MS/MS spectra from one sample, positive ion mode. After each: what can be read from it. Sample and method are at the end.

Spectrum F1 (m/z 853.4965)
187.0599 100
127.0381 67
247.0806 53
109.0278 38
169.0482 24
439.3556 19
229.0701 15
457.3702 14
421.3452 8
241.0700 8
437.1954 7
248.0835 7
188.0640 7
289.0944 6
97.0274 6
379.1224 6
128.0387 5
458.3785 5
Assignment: Ion C45H73O15+, likely [M+H]+ of C45H72O15; structure open. It comes off at 5.8 min.
Annotated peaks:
- 97.0274 C5H5O2+
- 109.0278 C6H5O2+
- 127.0381 C6H7O3+
- 169.0482 C8H9O4+
- 187.0599 C8H11O5+
- 229.0701 C10H13O6+
- 241.0700 C11H13O6+
- 247.0806 C10H15O7+
- 379.1224 C15H23O11+
- 421.3452 C30H45O+
- 437.1954 C26H29O6+
- 439.3556 C30H47O2+

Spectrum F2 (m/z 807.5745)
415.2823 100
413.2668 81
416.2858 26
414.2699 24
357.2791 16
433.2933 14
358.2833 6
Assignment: Ion formula C48H80NaO8+; adduct and structure open. It comes off at 6.0 min.
Annotated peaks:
- 357.2791 C24H37O2+
- 413.2668 C26H37O4+
- 415.2823 C26H39O4+
- 433.2933 C26H41O5+

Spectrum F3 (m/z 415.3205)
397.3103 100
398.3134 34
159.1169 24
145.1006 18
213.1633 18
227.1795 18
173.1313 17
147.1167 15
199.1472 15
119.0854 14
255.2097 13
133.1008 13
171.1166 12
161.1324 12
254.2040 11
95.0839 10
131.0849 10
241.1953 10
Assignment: trihydroxycholestanoic acid, C27H46O5, [M+H-2H2O]+, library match (level 2). SMILES CC(CCCC(C)C1CCC2C3C(O)CC4CC(O)CCC4(C)C3CC(O)C12C)C(=O)O. It comes off at 6.0 min.
Annotated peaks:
- 119.0854 C9H11+
- 131.0849 C10H11+
- 133.1008 C10H13+
- 145.1006 C11H13+
- 147.1167 C11H15+
- 159.1169 C12H15+
- 161.1324 C12H17+
- 171.1166 C13H15+
- 173.1313 C13H17+
- 199.1472 C15H19+
- 213.1633 C16H21+
- 227.1795 C17H23+
- 255.2097 C19H27+
- 397.3103 C27H41O2+

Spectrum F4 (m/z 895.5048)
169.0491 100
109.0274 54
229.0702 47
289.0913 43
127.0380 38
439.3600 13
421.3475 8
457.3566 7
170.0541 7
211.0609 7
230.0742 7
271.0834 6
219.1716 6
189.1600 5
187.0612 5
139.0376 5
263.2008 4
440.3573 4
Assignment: Ion formula C47H75O16+; adduct and structure open. It comes off at 6.1 min.
Annotated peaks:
- 109.0274 C6H5O2+
- 127.0380 C6H7O3+
- 139.0376 C7H7O3+
- 169.0491 C8H9O4+
- 229.0702 C10H13O6+
- 289.0913 C12H17O8+

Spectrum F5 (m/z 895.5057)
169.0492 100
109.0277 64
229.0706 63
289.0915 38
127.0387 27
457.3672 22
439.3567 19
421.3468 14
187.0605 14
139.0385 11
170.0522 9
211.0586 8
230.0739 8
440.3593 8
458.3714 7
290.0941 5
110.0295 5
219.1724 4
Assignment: Ion formula C47H75O16+; adduct and structure open. It comes off at 6.2 min.
Annotated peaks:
- 109.0277 C6H5O2+
- 127.0387 C6H7O3+
- 139.0385 C7H7O3+
- 169.0492 C8H9O4+
- 211.0586 C10H11O5+
- 229.0706 C10H13O6+
- 289.0915 C12H17O8+
- 439.3567 C30H47O2+
- 457.3672 C30H49O3+

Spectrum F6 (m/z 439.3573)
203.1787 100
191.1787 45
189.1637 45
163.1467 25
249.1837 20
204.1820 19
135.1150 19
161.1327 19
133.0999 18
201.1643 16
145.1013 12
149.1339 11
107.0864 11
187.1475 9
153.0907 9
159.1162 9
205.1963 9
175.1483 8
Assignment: Ion formula C30H47O2+; adduct and structure open. Likely class: Prenol lipids. It comes off at 6.2 min.
Annotated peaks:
- 133.0999 C10H13+
- 145.1013 C11H13+
- 153.0907 C9H13O2+
- 159.1162 C12H15+
- 161.1327 C12H17+
- 163.1467 C12H19+
- 175.1483 C13H19+
- 187.1475 C14H19+
- 189.1637 C14H21+
- 191.1787 C14H23+
- 203.1787 C15H23+
- 249.1837 C16H25O2+
Candidates, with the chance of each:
- CC1(C)CCC2(C(=O)O)CCC3(C)C(=CCC4C5(C)CC=CC(C)(C)C5CCC43C)C2C1 as [M+H]+ 0.10
- Oleanolic acid, CC1(C)CCC2(C(=O)O)CCC3(C)C(=CCC4C5(C)CCC(O)C(C)(C)C5CCC43C)C2C1 as [M+H-H2O]+ 0.06
- Ursolic acid (Malol), CC1CC(C(=O)O)C2CCC3(C)C(=CCC4C5(C)CCC(O)C(C)(C)C5CCC43C)C2C1C as [M+H-H2O]+ 0.05
- Maprounic acid b805169k075, CC1CCC2(C)CCC3(C)C(=CCC4C5(C)CCC(O)C(C)(C)C5CCC43C)C2C1C(=O)O as [M+H-H2O]+ 0.04
- Oleanolic Acid (Caryophyllin), CC1(C)CC(C(=O)O)C2CCC3(C)C(=CCC4C5(C)CCC(O)C(C)(C)C5CCC43C)C2C1 as [M+H-H2O]+ 0.04
- something else 0.71

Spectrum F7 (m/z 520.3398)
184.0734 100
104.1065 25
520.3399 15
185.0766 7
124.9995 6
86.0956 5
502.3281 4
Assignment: [M+H]+ of LPC 18:2, C26H50NO7P (rule-based lipid annotation). It comes off at 6.3 min.
Annotated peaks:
- 86.0956 C5H12N+
- 104.1065 C5H14NO+
- 124.9995 C2H6O4P+
- 184.0734 C5H15NO4P+
- 502.3281 C26H49NO6P+
- 520.3399 precursor

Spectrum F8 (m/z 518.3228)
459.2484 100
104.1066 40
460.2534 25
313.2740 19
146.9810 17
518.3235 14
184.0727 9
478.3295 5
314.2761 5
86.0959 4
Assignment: Level 3: C24H50NO7P | [M+Na]+ | LPC 16:0 or isomer. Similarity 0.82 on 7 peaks. It comes off at 6.5 min.
Annotated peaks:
- 86.0959 C5H12N+
- 104.1066 C5H14NO+
- 146.9810 C2H5NaO4P+
- 459.2484 C21H41NaO7P+
- 518.3235 precursor

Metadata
Organism or sample type: Acinonyx jubatus
Instrument: maXis
Sample: health: healthy; material: feces
Study: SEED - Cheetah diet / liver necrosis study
